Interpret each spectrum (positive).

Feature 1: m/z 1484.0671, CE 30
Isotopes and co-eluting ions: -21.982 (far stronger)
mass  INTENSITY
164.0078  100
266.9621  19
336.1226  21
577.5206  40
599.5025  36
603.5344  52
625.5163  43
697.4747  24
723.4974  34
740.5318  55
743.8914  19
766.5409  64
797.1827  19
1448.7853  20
No confident match or formula. tR 14.0 min.

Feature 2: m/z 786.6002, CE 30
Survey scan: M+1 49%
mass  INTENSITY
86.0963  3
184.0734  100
Composition C44H85NO8P+; not identified further. Class: Glycerophospholipids. tR 14.0 min.
Fragment ions: m/z 184.0734 C5H15NO4P+

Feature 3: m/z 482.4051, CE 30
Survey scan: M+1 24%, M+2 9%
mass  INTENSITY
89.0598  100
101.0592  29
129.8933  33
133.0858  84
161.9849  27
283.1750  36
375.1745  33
Likely formula C25H52O7 ([M+NH4]+, ion C25H56NO7+). Class: Organooxygen compounds. tR 14.0 min.
Candidates for C25H52O7 [M+NH4]+, with the chance of each: CCCCCCCCCCCCCOCCOCCOCCOCCOCCOCCO: 0.30; CCCCCCCCCCCC(C)OCCOCCOCCOCCOCCOCCO (in silico): 0.04; CC(C)CCCCCCCCCCOCCOCCOCCOCCOCCOCCO: 0.03; none of these: 0.63
Fragment ions: m/z 101.0592 C5H9O2+; m/z 283.1750 C12H27O7+

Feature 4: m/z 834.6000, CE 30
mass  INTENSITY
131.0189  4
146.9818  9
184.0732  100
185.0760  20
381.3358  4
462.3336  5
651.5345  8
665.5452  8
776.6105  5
Composition C46H86NNaO8P+; not identified further. Class: Glycerophospholipids. This ion alone may not settle the call. tR 14.0 min.
Fragment ions: m/z 146.9818 C2H5NaO4P+; m/z 381.3358 C24H45O3+; m/z 462.3336 C24H49NO5P+; m/z 651.5345 C43H71O4+

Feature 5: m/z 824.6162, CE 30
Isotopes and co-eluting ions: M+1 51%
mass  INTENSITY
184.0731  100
Likely formula C47H86NO8P ([M+H]+, ion C47H87NO8P+). Class: Glycerophospholipids. tR 14.0 min.
Fragment ions: m/z 184.0731 C5H15NO4P+

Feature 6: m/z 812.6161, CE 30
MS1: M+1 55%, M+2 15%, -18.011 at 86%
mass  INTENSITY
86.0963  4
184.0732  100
[M+H]+ of PC 38:3, C46H86NO8P (rule-based lipid annotation). tR 14.0 min.
Fragment ions: m/z 184.0732 C5H15NO4P+

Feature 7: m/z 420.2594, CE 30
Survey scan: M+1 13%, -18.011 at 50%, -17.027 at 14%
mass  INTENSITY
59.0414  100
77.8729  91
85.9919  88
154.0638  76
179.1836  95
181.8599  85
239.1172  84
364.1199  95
Unassigned. tR 14.0 min.

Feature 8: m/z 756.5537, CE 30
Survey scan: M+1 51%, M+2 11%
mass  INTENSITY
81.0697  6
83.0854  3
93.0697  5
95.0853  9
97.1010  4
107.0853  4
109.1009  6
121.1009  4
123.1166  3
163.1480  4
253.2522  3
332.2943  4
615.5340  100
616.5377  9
phosphatidylethanolamine; PE 37:3; C42H78NO8P; [M+H]+. tR 14.0 min.
Fragment ions: m/z 81.0697 C6H9+; m/z 93.0697 C7H9+; m/z 95.0853 C7H11+; m/z 107.0853 C8H11+; m/z 109.1009 C8H13+; m/z 121.1009 C9H13+; m/z 163.1480 C12H19+; m/z 615.5340 C40H71O4+

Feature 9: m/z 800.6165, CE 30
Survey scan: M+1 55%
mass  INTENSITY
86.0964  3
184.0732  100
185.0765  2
Likely formula C45H86NO8P ([M+H]+, ion C45H87NO8P+). Class: Glycerophospholipids. tR 14.0 min.
Fragment ions: m/z 184.0732 C5H15NO4P+

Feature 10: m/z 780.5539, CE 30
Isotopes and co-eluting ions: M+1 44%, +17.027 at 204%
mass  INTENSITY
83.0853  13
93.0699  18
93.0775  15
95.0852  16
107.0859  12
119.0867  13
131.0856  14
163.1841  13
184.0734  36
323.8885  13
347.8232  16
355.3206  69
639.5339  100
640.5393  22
Composition C44H79NO8P+; not identified further. Class: Glycerophospholipids. tR 14.0 min.
Fragment ions: m/z 83.0853 C6H11+; m/z 93.0699 C7H9+; m/z 95.0852 C7H11+; m/z 107.0859 C8H11+; m/z 131.0856 C10H11+; m/z 184.0734 C5H15NO4P+; m/z 355.3206 C22H43O3+; m/z 639.5339 C42H71O4+

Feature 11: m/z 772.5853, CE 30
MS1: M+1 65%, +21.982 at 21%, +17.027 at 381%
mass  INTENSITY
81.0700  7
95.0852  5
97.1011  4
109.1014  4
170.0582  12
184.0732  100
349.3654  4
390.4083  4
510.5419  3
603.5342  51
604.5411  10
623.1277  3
Composition C43H83NO8P+; not identified further. Class: Glycerophospholipids. tR 14.0 min.
Fragment ions: m/z 81.0700 C6H9+; m/z 95.0852 C7H11+; m/z 97.1011 C7H13+; m/z 170.0582 C4H13NO4P+; m/z 184.0732 C5H15NO4P+; m/z 603.5342 C39H71O4+; m/z 604.5411 C35H75NO4P+

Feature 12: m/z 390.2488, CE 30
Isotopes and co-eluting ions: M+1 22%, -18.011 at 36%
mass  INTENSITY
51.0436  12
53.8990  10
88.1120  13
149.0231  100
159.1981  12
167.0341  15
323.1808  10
Unassigned. tR 14.1 min.

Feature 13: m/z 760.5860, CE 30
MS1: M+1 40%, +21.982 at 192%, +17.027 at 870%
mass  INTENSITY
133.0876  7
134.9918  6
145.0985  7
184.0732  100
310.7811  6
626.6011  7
Fragments are those of a phosphatidylcholine. Mass fits PC 34:1, C42H82NO8P, as [M+H]+. Sum composition; the individual chains are not resolved. tR 14.1 min.
Fragment ions: m/z 184.0732 C5H15NO4P+

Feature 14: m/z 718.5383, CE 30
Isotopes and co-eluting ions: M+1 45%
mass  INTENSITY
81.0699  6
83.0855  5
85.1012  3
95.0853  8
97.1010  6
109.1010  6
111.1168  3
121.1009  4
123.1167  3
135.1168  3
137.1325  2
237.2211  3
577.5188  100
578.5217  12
Fragments are those of a phosphatidylethanolamine. Mass fits PE 34:1, C39H76NO8P, as [M+H]+. tR 14.1 min.
Fragment ions: m/z 81.0699 C6H9+; m/z 83.0855 C6H11+; m/z 95.0853 C7H11+; m/z 97.1010 C7H13+; m/z 109.1010 C8H13+; m/z 577.5188 C37H69O4+

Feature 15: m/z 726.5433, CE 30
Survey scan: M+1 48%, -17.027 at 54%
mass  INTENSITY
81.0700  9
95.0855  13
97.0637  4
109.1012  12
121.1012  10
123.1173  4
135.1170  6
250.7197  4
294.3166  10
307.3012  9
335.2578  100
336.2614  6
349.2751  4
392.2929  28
Composition C41H77NO7P+; not identified further. Class: Glycerophospholipids. tR 14.1 min.
Fragment ions: m/z 81.0700 C6H9+; m/z 95.0855 C7H11+; m/z 109.1012 C8H13+; m/z 121.1012 C9H13+; m/z 123.1173 C9H15+; m/z 135.1170 C10H15+; m/z 335.2578 C21H35O3+; m/z 392.2929 C20H43NO4P+

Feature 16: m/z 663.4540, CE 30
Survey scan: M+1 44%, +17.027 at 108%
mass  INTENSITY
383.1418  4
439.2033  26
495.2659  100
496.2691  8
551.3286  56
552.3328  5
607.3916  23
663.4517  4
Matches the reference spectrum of Tris(2,4-di-tert-butylphenyl)phosphate. Formula C42H63O4P, ion [M+H]+, structure CC(C)(C)c1ccc(OP(=O)(Oc2ccc(C(C)(C)C)cc2C(C)(C)C)Oc2ccc(C(C)(C)C)cc2C(C)(C)C)c(C(C)(C)C)c1. Compound class: Organic acids and derivatives > Organic phosphoric acids and derivatives. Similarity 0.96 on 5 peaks. tR 14.1 min.
Fragment ions: m/z 439.2033 C26H32O4P+; m/z 495.2659 C30H40O4P+; m/z 551.3286 C34H48O4P+; m/z 607.3916 C38H56O4P+ (loss of C4H8); m/z 663.4517 C42H64O4P+ (precursor)

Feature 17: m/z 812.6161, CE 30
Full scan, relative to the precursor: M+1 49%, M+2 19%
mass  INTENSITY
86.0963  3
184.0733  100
[M+H]+ of PC 38:3, C46H86NO8P. tR 14.1 min.
Fragment ions: m/z 184.0733 C5H15NO4P+

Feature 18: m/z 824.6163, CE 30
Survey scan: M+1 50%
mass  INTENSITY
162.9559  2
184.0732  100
Composition C47H87NO8P+; not identified further. Class: Glycerophospholipids. tR 14.1 min.
Fragment ions: m/z 184.0732 C5H15NO4P+

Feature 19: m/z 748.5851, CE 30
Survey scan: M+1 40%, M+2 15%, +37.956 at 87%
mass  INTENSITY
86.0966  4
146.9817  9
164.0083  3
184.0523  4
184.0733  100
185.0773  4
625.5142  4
Likely formula C41H82NO8P ([M+H]+, ion C41H83NO8P+). Class: Glycerophospholipids. tR 14.1 min.
Fragment ions: m/z 86.0966 C5H12N+; m/z 184.0733 C5H15NO4P+; m/z 625.5142 C34H74O7P+

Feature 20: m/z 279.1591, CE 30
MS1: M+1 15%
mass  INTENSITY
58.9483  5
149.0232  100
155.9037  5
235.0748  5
Composition C16H23O4+; not identified further. Class: Benzene and substituted derivatives. tR 14.1 min.
Candidates for C16H22O4 [M+H]+, with the chance of each: Dibutyl phthalate, CCCCOC(=O)c1ccccc1C(=O)OCCCC: 0.26; Octyl hydrogen phthalate, CCCCCCCCOC(=O)c1ccccc1C(=O)O: 0.05; Diisobutyl phthalate, CC(C)COC(=O)c1ccccc1C(=O)OCC(C)C: 0.05; none of these: 0.64
Fragment ions: m/z 149.0232 C8H5O3+

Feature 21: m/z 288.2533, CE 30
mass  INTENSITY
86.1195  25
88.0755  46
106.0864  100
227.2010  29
[M+H]+ of C16H33NO3: Lauryl diethanolamide, CCCCCCCCCCCC(=O)N(CCO)CCO, or an isomer much like it. Class: Fatty Acyls. tR 14.1 min.
Candidates for C16H33NO3 [M+H]+, with the chance of each: Lauryl diethanolamide, CCCCCCCCCCCC(=O)N(CCO)CCO: 0.16; none of these: 0.84
Fragment ions: m/z 88.0755 C4H10NO+; m/z 106.0864 C4H12NO2+; m/z 227.2010 C14H27O2+ (loss of C2H7NO)

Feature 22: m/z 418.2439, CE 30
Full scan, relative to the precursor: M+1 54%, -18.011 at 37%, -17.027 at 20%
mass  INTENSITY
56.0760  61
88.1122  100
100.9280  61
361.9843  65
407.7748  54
No confident match or formula. tR 14.1 min.

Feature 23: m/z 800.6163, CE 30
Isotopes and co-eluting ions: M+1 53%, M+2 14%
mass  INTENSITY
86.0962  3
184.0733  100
Likely formula C45H86NO8P ([M+H]+, ion C45H87NO8P+). Class: Glycerophospholipids. tR 14.1 min.
Fragment ions: m/z 184.0733 C5H15NO4P+

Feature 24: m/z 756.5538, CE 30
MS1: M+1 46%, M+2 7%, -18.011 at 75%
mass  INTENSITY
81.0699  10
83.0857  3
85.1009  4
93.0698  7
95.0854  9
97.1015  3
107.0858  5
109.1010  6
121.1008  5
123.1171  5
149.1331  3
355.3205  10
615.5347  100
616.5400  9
Lipid: PE 37:3 (C42H78NO8P, [M+H]+). Sum composition; the individual chains are not resolved. tR 14.1 min.
Fragment ions: m/z 81.0699 C6H9+; m/z 93.0698 C7H9+; m/z 95.0854 C7H11+; m/z 107.0858 C8H11+; m/z 109.1010 C8H13+; m/z 121.1008 C9H13+; m/z 123.1171 C9H15+; m/z 355.3205 C22H43O3+; m/z 615.5347 C40H71O4+

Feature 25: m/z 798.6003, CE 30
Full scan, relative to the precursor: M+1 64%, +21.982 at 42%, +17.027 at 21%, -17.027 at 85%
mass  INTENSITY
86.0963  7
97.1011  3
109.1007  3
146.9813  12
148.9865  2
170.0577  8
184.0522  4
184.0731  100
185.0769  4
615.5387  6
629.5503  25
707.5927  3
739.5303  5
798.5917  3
Composition C45H85NO8P+; not identified further. Class: Glycerophospholipids. tR 14.1 min.
Fragment ions: m/z 86.0963 C5H12N+; m/z 170.0577 C4H13NO4P+; m/z 184.0731 C5H15NO4P+; m/z 629.5503 C41H73O4+; m/z 798.5917 C45H85NO8P+ (precursor)

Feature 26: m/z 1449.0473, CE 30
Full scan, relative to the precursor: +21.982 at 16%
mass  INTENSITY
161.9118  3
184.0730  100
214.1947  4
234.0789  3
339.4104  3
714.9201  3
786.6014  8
Unassigned. tR 14.1 min.

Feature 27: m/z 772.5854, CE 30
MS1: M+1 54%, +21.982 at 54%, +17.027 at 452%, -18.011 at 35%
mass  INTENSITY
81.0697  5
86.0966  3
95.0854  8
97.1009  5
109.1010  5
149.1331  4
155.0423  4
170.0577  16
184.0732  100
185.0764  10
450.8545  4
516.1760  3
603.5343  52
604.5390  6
Composition C43H83NO8P+; not identified further. Class: Glycerophospholipids. tR 14.1 min.
Fragment ions: m/z 81.0697 C6H9+; m/z 95.0854 C7H11+; m/z 97.1009 C7H13+; m/z 109.1010 C8H13+; m/z 149.1331 C11H17+; m/z 170.0577 C4H13NO4P+; m/z 184.0732 C5H15NO4P+; m/z 603.5343 C39H71O4+

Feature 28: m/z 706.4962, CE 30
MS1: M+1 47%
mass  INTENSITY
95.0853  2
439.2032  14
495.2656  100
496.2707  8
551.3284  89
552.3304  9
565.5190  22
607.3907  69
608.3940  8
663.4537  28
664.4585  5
Unassigned. tR 14.1 min.

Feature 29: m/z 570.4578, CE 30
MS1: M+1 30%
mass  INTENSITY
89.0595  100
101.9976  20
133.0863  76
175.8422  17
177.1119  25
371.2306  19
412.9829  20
Likely formula C29H60O9 ([M+NH4]+, ion C29H64NO9+). Class: Organooxygen compounds. tR 14.1 min.
Candidates for C29H60O9 [M+NH4]+, with the chance of each: CCCCCCCCCCCC(C)OCCOCCOCCOCCOCCOCCOCCOCCO: 0.26; CCCCCCCCCCCCCOCCOCCOCCOCCOCCOCCOCCOCCO: 0.14; CCCCCCCCCCC(CC)OCCOCCOCCOCCOCCOCCOCCOCCO (in silico): 0.04; CCCCCCC(CCCCCC)OCCOCCOCCOCCOCCOCCOCCOCCO (in silico): 0.03; none of these: 0.53
Fragment ions: m/z 89.0595 C4H9O2+; m/z 133.0863 C6H13O3+; m/z 177.1119 C8H17O4+

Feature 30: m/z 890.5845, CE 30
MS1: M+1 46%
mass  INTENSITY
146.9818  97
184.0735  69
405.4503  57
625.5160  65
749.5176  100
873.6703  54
No confident match or formula. tR 14.1 min.

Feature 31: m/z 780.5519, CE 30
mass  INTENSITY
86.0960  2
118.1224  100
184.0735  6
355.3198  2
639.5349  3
[M+Na]+ of PC 34:2, C42H80NO8P. This ion alone may not settle the call. tR 14.1 min.
Fragment ions: m/z 118.1224 C6H16NO+

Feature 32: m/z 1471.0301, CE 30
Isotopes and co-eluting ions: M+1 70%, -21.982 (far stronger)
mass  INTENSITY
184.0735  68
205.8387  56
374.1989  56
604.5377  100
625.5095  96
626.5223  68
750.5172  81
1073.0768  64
No confident match or formula. tR 14.2 min.

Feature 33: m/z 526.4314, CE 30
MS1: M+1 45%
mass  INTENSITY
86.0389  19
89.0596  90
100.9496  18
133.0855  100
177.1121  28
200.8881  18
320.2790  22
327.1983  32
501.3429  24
Composition C27H60NO8+; not identified further. Class: Organooxygen compounds. tR 14.2 min.
Fragment ions: m/z 320.2790 C17H38NO4+

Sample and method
Species: Caenorhabditis elegans
MS platform: Thermo Orbitrap ID-X Tribrid
Study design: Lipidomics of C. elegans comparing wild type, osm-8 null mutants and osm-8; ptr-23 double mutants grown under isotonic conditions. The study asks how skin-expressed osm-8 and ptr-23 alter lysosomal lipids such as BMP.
Sample: method: positive mode lipidomics, C18; medium: NGM plates with OP50, 51 mM NaCl; genotype: wild type; time: day 1 adult; material: whole worms (day 1 adults)
Data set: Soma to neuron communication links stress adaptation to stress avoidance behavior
